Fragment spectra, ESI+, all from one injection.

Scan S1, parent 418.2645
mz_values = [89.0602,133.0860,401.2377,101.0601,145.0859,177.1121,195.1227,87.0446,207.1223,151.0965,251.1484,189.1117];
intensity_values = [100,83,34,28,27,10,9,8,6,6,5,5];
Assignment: Likely formula C17H36O10 ([M+NH4]+, ion C17H40NO10+). Eluted at 198 s.
Peak assignments: 87.0446 C4H7O2+; 89.0602 C4H9O2+; 101.0601 C5H9O2+; 133.0860 C6H13O3+; 145.0859 C7H13O3+; 151.0965 C6H15O4+; 177.1121 C8H17O4+; 189.1117 C9H17O4+; 195.1227 C8H19O5+; 207.1223 C9H19O5+; 401.2377 C17H37O10+
Structure candidates for C17H36O10 [M+NH4]+, most likely first: OCCOCCOCCOCCOCCOCC(O)COCCOCCO (in silico) (0.08); OCCOCCOCCOCCOCC(O)COCCOCCOCCO (in silico) (0.07); other (0.85)

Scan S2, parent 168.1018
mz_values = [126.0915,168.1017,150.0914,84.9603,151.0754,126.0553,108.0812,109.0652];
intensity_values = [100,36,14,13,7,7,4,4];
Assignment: Likely formula C9H13NO2 ([M+H]+, ion C9H14NO2+). Eluted at 74 s.
Peak assignments: 108.0812 C7H10N+; 109.0652 C7H9O+; 126.0553 C6H8NO2+; 126.0915 C7H12NO+; 150.0914 C9H12NO+; 151.0754 C9H11O2+; 168.1017 precursor

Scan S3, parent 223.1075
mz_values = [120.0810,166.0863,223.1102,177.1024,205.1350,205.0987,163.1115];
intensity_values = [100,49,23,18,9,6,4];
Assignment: Ion formula C11H15N2O3+; adduct and structure open. Class: Carboxylic acids and derivatives. Eluted at 142 s.
Peak assignments: 120.0810 C8H10N+; 166.0863 C9H12NO2+; 177.1024 C10H13N2O+; 223.1102 precursor

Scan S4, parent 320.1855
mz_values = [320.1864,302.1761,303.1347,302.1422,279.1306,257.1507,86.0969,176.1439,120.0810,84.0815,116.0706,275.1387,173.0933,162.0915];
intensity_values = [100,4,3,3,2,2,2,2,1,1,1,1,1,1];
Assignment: Ion formula C18H26NO4+; adduct and structure open. Eluted at 189 s.
Peak assignments: 84.0815 C5H10N+; 86.0969 C5H12N+; 116.0706 C5H10NO2+; 120.0810 C8H10N+; 162.0915 C10H12NO+; 176.1439 C12H18N+; 302.1761 C18H24NO3+; 320.1864 precursor
Structure candidates for C18H25NO4 [M+H]+, most likely first: CC1=CC(C2CCC3N2CCCCC32CC(C)C(=O)O2)OC1=O (0.14); other (0.86)

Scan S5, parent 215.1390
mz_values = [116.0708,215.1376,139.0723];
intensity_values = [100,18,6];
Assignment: Likely formula C10H18N2O3 ([M+H]+, ion C10H19N2O3+). Eluted at 63 s.
Peak assignments: 116.0708 C5H10NO2+; 215.1376 precursor

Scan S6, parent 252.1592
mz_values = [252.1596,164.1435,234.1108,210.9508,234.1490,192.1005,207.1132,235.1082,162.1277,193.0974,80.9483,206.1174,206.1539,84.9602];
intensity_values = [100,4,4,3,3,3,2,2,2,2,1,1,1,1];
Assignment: Ion formula C14H22NO3+; adduct and structure open. Eluted at 112 s.
Peak assignments: 162.1277 C11H16N+; 164.1435 C11H18N+; 206.1174 C12H16NO2+; 206.1539 C13H20NO+; 234.1490 C14H20NO2+; 252.1596 precursor

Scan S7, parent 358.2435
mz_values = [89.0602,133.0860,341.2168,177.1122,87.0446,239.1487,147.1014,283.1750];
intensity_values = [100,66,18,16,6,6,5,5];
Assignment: Likely formula C15H32O8 ([M+NH4]+, ion C15H36NO8+). Eluted at 223 s.
Peak assignments: 87.0446 C4H7O2+; 89.0602 C4H9O2+; 133.0860 C6H13O3+; 147.1014 C7H15O3+; 177.1122 C8H17O4+; 239.1487 C10H23O6+; 283.1750 C12H27O7+; 341.2168 C15H33O8+
Structure candidates for C15H32O8 [M+NH4]+, most likely first: COCCOCCOCCOCCOCCOCCOCCO (0.30); OCCCOCCOCCOCCOCCOCCOCCO (0.19); CC(O)COCCOCCOCCOCCOCCOCCO (0.17); CC(CO)OCCOCCOCCOCCOCCOCCO (in silico) (0.03); other (0.31)

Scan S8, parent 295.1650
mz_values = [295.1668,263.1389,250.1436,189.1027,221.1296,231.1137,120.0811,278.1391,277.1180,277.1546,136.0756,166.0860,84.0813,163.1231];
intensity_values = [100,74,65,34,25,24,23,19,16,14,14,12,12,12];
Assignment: Likely formula C15H22N2O4 ([M+H]+, ion C15H23N2O4+). Eluted at 184 s.
Peak assignments: 84.0813 C5H10N+; 120.0811 C8H10N+; 136.0756 C8H10NO+; 163.1231 C10H15N2+; 166.0860 C9H12NO2+; 189.1027 C11H13N2O+; 221.1296 C12H17N2O2+; 231.1137 C13H15N2O2+; 250.1436 C14H20NO3+; 263.1389 C14H19N2O3+; 277.1546 C15H21N2O3+; 278.1391 C15H20NO4+; 295.1668 precursor

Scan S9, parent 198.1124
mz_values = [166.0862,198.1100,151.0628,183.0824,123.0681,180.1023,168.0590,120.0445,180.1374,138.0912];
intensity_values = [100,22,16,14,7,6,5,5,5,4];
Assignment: Likely formula C10H15NO3 ([M+H]+, ion C10H16NO3+). Eluted at 128 s.
Peak assignments: 120.0445 C7H6NO+; 138.0912 C8H12NO+; 151.0628 C8H9NO2+•; 166.0862 C9H12NO2+; 180.1023 C10H14NO2+

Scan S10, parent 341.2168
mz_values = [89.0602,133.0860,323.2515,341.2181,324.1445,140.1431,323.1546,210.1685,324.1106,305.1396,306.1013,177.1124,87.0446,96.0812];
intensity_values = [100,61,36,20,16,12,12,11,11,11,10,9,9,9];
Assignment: Likely formula C15H32O8 ([M+H]+, ion C15H33O8+). Eluted at 225 s.
Peak assignments: 87.0446 C4H7O2+; 89.0602 C4H9O2+; 133.0860 C6H13O3+; 177.1124 C8H17O4+; 341.2181 precursor
Structure candidates for C15H32O8 [M+H]+, most likely first: COCCOCCOCCOCCOCCOCCOCCO (0.14); other (0.86)

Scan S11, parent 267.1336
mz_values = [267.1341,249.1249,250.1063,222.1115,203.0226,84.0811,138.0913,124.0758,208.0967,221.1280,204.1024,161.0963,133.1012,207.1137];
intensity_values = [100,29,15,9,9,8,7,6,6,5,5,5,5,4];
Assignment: Ion formula C13H19N2O4+; adduct and structure open. Eluted at 130 s.
Peak assignments: 84.0811 C5H10N+; 124.0758 C7H10NO+; 133.1012 C10H13+; 138.0913 C8H12NO+; 161.0963 C11H13O+; 204.1024 C12H14NO2+; 207.1137 C11H15N2O2+; 208.0967 C11H14NO3+; 249.1249 C13H17N2O3+; 267.1341 precursor

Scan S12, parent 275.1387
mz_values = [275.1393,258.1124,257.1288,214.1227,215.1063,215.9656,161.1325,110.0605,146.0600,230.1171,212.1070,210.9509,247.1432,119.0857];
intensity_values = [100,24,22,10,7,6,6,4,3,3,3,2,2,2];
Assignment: Ion formula C15H19N2O3+; adduct and structure open. Eluted at 227 s.
Peak assignments: 110.0605 C6H8NO+; 119.0857 C9H11+; 146.0600 C9H8NO+; 161.1325 C12H17+; 212.1070 C14H14NO+; 214.1227 C14H16NO+; 215.1063 C14H15O2+; 257.1288 C15H17N2O2+; 258.1124 C15H16NO3+; 275.1393 precursor

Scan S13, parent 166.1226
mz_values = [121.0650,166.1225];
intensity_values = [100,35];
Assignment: Ion formula C10H16NO+; adduct and structure open. Eluted at 68 s.
Peak assignments: 121.0650 C8H9O+; 166.1225 precursor

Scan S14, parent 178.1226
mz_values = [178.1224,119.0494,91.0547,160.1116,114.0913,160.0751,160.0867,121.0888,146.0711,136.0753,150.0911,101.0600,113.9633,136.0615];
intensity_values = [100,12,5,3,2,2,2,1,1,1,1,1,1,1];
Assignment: Likely formula C11H15NO ([M+H]+, ion C11H16NO+). Eluted at 65 s.
Peak assignments: 91.0547 C7H7+; 114.0913 C6H12NO+; 119.0494 C8H7O+; 121.0888 C8H11N+•; 136.0753 C8H10NO+; 150.0911 C9H12NO+; 160.1116 C11H14N+; 178.1224 precursor

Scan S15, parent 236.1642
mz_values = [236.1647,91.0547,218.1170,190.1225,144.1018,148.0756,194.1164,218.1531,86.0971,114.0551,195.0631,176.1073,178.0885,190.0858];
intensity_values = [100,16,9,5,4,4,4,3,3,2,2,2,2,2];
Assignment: Ion formula C14H22NO2+; adduct and structure open. Eluted at 173 s.
Peak assignments: 86.0971 C5H12N+; 91.0547 C7H7+; 114.0551 C5H8NO2+; 144.1018 C7H14NO2+; 148.0756 C9H10NO+; 176.1073 C11H14NO+; 190.1225 C12H16NO+; 236.1647 precursor
Structure candidates for C14H21NO2 [M+H]+, most likely first: 5-(1-phenylpropan-2-ylamino)pentanoic acid, CC(Cc1ccccc1)NCCCCC(=O)O (0.15); 3-methyl-2-(1-phenylpropan-2-ylamino)butanoic acid, CC(Cc1ccccc1)NC(C(=O)O)C(C)C (0.04); other (0.81)

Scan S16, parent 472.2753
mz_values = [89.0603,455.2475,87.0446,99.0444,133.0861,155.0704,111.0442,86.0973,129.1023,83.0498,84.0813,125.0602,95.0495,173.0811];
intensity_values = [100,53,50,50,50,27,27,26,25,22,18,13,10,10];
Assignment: Ion formula C20H42NO11+; adduct and structure open. Eluted at 227 s.
Peak assignments: 83.0498 C5H7O+; 87.0446 C4H7O2+; 89.0603 C4H9O2+; 95.0495 C6H7O+; 99.0444 C5H7O2+; 111.0442 C6H7O2+; 125.0602 C7H9O2+; 133.0861 C6H13O3+; 155.0704 C8H11O3+; 173.0811 C8H13O4+

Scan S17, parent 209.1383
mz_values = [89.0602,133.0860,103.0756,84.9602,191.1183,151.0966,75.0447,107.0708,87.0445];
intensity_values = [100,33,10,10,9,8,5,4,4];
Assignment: Likely formula C9H20O5 ([M+H]+, ion C9H21O5+). Eluted at 147 s.
Peak assignments: 75.0447 C3H7O2+; 87.0445 C4H7O2+; 89.0602 C4H9O2+; 103.0756 C5H11O2+; 107.0708 C4H11O3+; 133.0860 C6H13O3+; 151.0966 C6H15O4+

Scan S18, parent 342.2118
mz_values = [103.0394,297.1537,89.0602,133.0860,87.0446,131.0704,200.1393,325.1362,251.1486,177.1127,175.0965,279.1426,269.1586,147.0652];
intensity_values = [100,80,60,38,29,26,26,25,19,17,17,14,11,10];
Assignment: Likely formula C14H28O8 ([M+NH4]+, ion C14H32NO8+). Eluted at 172 s.
Peak assignments: 87.0446 C4H7O2+; 89.0602 C4H9O2+; 103.0394 C4H7O3+; 131.0704 C6H11O3+; 133.0860 C6H13O3+; 147.0652 C6H11O4+; 175.0965 C8H15O4+; 177.1127 C8H17O4+; 251.1486 C11H23O6+

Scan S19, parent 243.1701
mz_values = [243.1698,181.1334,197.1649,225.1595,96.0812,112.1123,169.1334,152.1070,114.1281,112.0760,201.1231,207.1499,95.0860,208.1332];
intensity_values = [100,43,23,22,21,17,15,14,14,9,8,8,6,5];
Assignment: Ion formula C12H23N2O3+; adduct and structure open. Eluted at 68 s.
Peak assignments: 95.0860 C7H11+; 96.0812 C6H10N+; 112.0760 C6H10NO+; 112.1123 C7H14N+; 114.1281 C7H16N+; 152.1070 C9H14NO+; 169.1334 C9H17N2O+; 181.1334 C10H17N2O+; 197.1649 C11H21N2O+; 201.1231 C9H17N2O3+; 207.1499 C12H19N2O+; 208.1332 C12H18NO2+; 225.1595 C12H21N2O2+; 243.1698 precursor

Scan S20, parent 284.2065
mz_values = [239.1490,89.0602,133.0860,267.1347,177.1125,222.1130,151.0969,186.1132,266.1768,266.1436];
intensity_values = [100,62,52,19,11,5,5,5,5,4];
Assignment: Likely formula C12H26O6 ([M+NH4]+, ion C12H30NO6+). Class: Organooxygen compounds. Eluted at 133 s.
Peak assignments: 89.0602 C4H9O2+; 133.0860 C6H13O3+; 151.0969 C6H15O4+; 186.1132 C9H16NO3+; 239.1490 C10H23O6+
Structure candidates for C12H26O6 [M+NH4]+, most likely first: 3,6,9,12,15-Pentaoxaheptadecan-1-ol, CCOCCOCCOCCOCCOCCO (0.41); other (0.59)

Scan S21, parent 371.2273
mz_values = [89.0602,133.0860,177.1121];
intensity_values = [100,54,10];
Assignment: Ion formula C16H35O9+; adduct and structure open. Eluted at 212 s.
Peak assignments: 89.0602 C4H9O2+; 133.0860 C6H13O3+; 177.1121 C8H17O4+

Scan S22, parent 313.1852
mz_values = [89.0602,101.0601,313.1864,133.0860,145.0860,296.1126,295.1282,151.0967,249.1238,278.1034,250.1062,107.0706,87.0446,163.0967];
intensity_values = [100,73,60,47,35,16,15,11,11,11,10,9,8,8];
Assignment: Likely formula C13H28O8 ([M+H]+, ion C13H29O8+). Eluted at 153 s.
Peak assignments: 87.0446 C4H7O2+; 89.0602 C4H9O2+; 101.0601 C5H9O2+; 107.0706 C4H11O3+; 133.0860 C6H13O3+; 145.0860 C7H13O3+; 151.0967 C6H15O4+; 163.0967 C7H15O4+; 313.1864 precursor

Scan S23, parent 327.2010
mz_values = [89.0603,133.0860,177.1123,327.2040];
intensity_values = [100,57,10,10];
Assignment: Ion formula C14H31O8+; adduct and structure open. Class: Organooxygen compounds. Eluted at 204 s.
Peak assignments: 89.0603 C4H9O2+; 133.0860 C6H13O3+; 177.1123 C8H17O4+; 327.2040 precursor

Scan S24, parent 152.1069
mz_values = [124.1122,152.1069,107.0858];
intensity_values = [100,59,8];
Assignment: Ion formula C9H14NO+; adduct and structure open. Eluted at 72 s.
Peak assignments: 107.0858 C8H11+; 124.1122 C8H14N+; 152.1069 precursor

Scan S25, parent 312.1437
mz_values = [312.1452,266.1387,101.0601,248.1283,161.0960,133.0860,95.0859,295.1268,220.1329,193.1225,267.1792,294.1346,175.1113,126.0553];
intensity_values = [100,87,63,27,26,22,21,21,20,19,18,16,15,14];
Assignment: Tentative: 3-Pyrrolidineacetic acid, 2-carboxy-4-[(1Z,3E,5R)-5-carboxy-1-methyl-1,3-hexadien-1-yl]-, (2S,3S,4S)- (C15H21NO6, [M+H]+), CC(=CC=CC(C)C(=O)O)C1CNC(C(=O)O)C1CC(=O)O, or a close isomer. Eluted at 197 s.
Peak assignments: 95.0859 C7H11+; 126.0553 C6H8NO2+; 161.0960 C11H13O+; 175.1113 C12H15O+; 193.1225 C12H17O2+; 220.1329 C13H18NO2+; 248.1283 C14H18NO3+; 266.1387 C14H20NO4+; 294.1346 C15H20NO5+; 312.1452 precursor

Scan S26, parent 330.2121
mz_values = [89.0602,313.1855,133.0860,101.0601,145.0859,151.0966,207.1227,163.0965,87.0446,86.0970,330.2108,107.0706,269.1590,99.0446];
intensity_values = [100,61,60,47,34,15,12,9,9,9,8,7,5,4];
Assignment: Likely formula C13H28O8 ([M+NH4]+, ion C13H32NO8+). Eluted at 155 s.
Peak assignments: 87.0446 C4H7O2+; 89.0602 C4H9O2+; 99.0446 C5H7O2+; 101.0601 C5H9O2+; 107.0706 C4H11O3+; 133.0860 C6H13O3+; 145.0859 C7H13O3+; 151.0966 C6H15O4+; 163.0965 C7H15O4+; 313.1855 C13H29O8+; 330.2108 precursor
Structure candidates for C13H28O8 [M+NH4]+, most likely first: OCCOCCOCCOCC(O)COCCOCCO (in silico) (0.07); OCCOCCOCCOCCOCC(O)COCCO (in silico) (0.04); pentaerythritol ethoxylate (3/4 EO/OH), OCCOCC(COCCO)(COCCO)COCCO (0.03); other (0.86)

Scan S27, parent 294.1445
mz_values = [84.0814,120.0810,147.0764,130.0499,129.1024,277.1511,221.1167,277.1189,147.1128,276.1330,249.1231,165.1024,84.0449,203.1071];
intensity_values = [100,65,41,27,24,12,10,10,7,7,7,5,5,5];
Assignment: Formula C14H19N3O4, ion [M+H]+. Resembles Phe-Gln (NC(=O)CCC(NC(=O)C(N)Cc1ccccc1)C(=O)O) but not peak for peak; possibly an isomer. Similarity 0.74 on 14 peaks. Eluted at 73 s.
Peak assignments: 84.0449 C4H6NO+; 84.0814 C5H10N+; 120.0810 C8H10N+; 129.1024 C6H13N2O+; 130.0499 C5H8NO3+; 147.0764 C5H11N2O3+; 147.1128 C6H15N2O2+; 165.1024 C9H13N2O+; 249.1231 C13H17N2O3+; 277.1189 C14H17N2O4+

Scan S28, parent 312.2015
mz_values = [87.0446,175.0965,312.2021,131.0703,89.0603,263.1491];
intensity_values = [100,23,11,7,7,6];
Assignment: Likely formula C13H26O7 ([M+NH4]+, ion C13H30NO7+). Class: Organooxygen compounds. Eluted at 234 s.
Peak assignments: 87.0446 C4H7O2+; 89.0603 C4H9O2+; 131.0703 C6H11O3+; 263.1491 C12H23O6+; 312.2021 precursor
Structure candidates for C13H26O7 [M+NH4]+, most likely first: COCCOCCOCCOCCOCCOC(C)=O (0.18); 2-methoxy-1,4,7,10,13,16-hexaoxacyclooctadecane, COC1COCCOCCOCCOCCOCCO1 (0.07); COCCOCCOCCOCCOCCOCC=O (0.03); other (0.72)

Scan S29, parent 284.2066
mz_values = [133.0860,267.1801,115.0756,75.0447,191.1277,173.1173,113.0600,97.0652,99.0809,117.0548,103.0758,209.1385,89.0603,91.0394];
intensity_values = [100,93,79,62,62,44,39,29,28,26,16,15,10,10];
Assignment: Likely formula C12H26O6 ([M+NH4]+, ion C12H30NO6+). Eluted at 200 s.
Peak assignments: 75.0447 C3H7O2+; 89.0603 C4H9O2+; 91.0394 C3H7O3+; 97.0652 C6H9O+; 99.0809 C6H11O+; 103.0758 C5H11O2+; 113.0600 C6H9O2+; 115.0756 C6H11O2+; 117.0548 C5H9O3+; 133.0860 C6H13O3+; 173.1173 C9H17O3+; 191.1277 C9H19O4+; 209.1385 C9H21O5+; 267.1801 C12H27O6+
Structure candidates for C12H26O6 [M+NH4]+, most likely first: 3-[2,3-bis(3-hydroxypropoxy)propoxy]propan-1-ol, OCCCOCC(COCCCO)OCCCO (0.23); 1-[2,3-bis(2-hydroxypropoxy)propoxy]propan-2-ol, CC(O)COCC(COCC(C)O)OCC(C)O (0.10); other (0.67)

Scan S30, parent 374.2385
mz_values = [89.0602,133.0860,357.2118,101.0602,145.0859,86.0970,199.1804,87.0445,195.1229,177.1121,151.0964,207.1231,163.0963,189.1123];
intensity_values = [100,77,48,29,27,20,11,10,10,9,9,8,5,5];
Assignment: Ion formula C15H36NO9+; adduct and structure open. Eluted at 180 s.
Peak assignments: 87.0445 C4H7O2+; 89.0602 C4H9O2+; 101.0602 C5H9O2+; 133.0860 C6H13O3+; 145.0859 C7H13O3+; 151.0964 C6H15O4+; 163.0963 C7H15O4+; 177.1121 C8H17O4+; 189.1123 C9H17O4+; 195.1229 C8H19O5+; 357.2118 C15H33O9+

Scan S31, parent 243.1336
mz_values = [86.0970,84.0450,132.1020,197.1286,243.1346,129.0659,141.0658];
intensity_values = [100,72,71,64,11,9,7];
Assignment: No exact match. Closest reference: Pyroglutamylvaline, CC(C)C(NC(=O)C1CCC(=O)N1)C(=O)O ([M+H]+ 229.1183), shifted by +14.0157 (+CH2). That gives C11H18N2O4 ([M+H]+). The formula is firmer than the structure. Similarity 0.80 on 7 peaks. Eluted at 219 s.
Peak assignments: 84.0450 C4H6NO+; 86.0970 C5H12N+; 129.0659 C5H9N2O2+; 132.1020 C6H14NO2+; 197.1286 C10H17N2O2+; 243.1346 precursor

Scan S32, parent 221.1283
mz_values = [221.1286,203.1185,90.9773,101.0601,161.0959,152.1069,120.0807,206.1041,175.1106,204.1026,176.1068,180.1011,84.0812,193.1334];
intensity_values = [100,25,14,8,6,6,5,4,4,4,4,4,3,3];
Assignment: Ion formula C12H17N2O2+; adduct and structure open. Eluted at 175 s.
Peak assignments: 84.0812 C5H10N+; 101.0601 C5H9O2+; 120.0807 C8H10N+; 152.1069 C9H14NO+; 161.0959 C11H13O+; 176.1068 C11H14NO+; 193.1334 C11H17N2O+; 203.1185 C12H15N2O+; 204.1026 C12H14NO2+; 221.1286 precursor

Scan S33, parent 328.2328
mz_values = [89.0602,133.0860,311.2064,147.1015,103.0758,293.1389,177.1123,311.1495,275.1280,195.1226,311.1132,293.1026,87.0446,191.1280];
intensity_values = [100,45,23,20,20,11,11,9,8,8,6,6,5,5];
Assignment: Likely formula C14H30O7 ([M+NH4]+, ion C14H34NO7+). Eluted at 238 s.
Peak assignments: 87.0446 C4H7O2+; 89.0602 C4H9O2+; 103.0758 C5H11O2+; 133.0860 C6H13O3+; 147.1015 C7H15O3+; 177.1123 C8H17O4+; 195.1226 C8H19O5+; 311.2064 C14H31O7+
Structure candidates for C14H30O7 [M+NH4]+, most likely first: OCCCOCCOCCOCCOCCOCCCO (0.10); OCCCOCCCOCCOCCOCCOCCO (in silico) (0.05); CC(O)COC(C)COCCOCCOCCOCCO (in silico) (0.04); other (0.81)

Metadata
Source given for the study: environmental samples
Instrument: Q Exactive
Study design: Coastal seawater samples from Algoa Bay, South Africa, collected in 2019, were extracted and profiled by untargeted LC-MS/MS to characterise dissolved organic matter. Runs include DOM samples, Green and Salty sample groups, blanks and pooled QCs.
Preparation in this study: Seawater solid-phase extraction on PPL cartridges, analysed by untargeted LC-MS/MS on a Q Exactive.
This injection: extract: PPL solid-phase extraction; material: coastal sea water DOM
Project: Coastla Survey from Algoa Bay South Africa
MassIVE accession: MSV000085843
